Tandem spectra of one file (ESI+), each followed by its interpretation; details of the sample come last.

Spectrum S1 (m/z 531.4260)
LESS ABUNDANT (5-25%): 117.089 228.208 233.176 [C12H25O4+] 204.150 | ABUNDANT (>25%): 199.170 [C12H23O2+] 227.200 [C14H27O2+] 171.139 [C10H19O2+] 255.231 [C16H31O2+] 311.292 175.132 [C9H19O3+]
Annotation?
Composition C30H59O7+; not identified further. Eluted at 8.8 min.

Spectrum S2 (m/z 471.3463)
LOW ABUNDANCE (<5%): 235.170 [C15H23O2+] 317.210 [C20H29O3+] 183.175 [C12H23O+] 133.085 189.165 [C14H21+] 135.115 | LESS ABUNDANT (5-25%): 89.060 228.203 | ABUNDANT (>25%): 471.347 [precursor] 227.201 [C14H27O2+]
Which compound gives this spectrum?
Composition C30H47O4+; not identified further. Eluted at 6.2 min.

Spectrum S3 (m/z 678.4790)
LESS ABUNDANT (5-25%): 661.456 [C35H65O11+ (loss of NH3)] 89.061 177.112 [C8H17O4+] 133.087 247.205 [C17H27O+] 675.465 676.467 291.233 [C19H31O2+] 675.415 | ABUNDANT (>25%): 678.481 [precursor]
Identity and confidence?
Composition C35H68NO11+; not identified further. Class: Phenol ethers. Eluted at 6.4 min.

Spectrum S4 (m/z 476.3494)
LOW ABUNDANCE (<5%): 321.911 123.114 457.104 198.990 100.024 | LESS ABUNDANT (5-25%): 312.299 209.103 313.302 205.893 | ABUNDANT (>25%): 311.293 [C20H39O2+]
Identity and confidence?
Composition C30H47NNaO2+; not identified further. Another ion of the same compound would help confirm this. Eluted at 8.1 min.

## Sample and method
Species: Homo sapiens
Acquired on: maXis impact HD
Preparation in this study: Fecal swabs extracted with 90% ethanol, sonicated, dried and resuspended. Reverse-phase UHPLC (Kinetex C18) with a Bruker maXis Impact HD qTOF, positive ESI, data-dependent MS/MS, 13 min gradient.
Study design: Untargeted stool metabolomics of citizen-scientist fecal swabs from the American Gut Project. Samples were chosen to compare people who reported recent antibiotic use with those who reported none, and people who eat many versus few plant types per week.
Material: stool (fecal swab)
Method: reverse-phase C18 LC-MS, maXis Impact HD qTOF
Extract: 90% ethanol-water
Data set: American Gut Phase 1 - Metabolomics
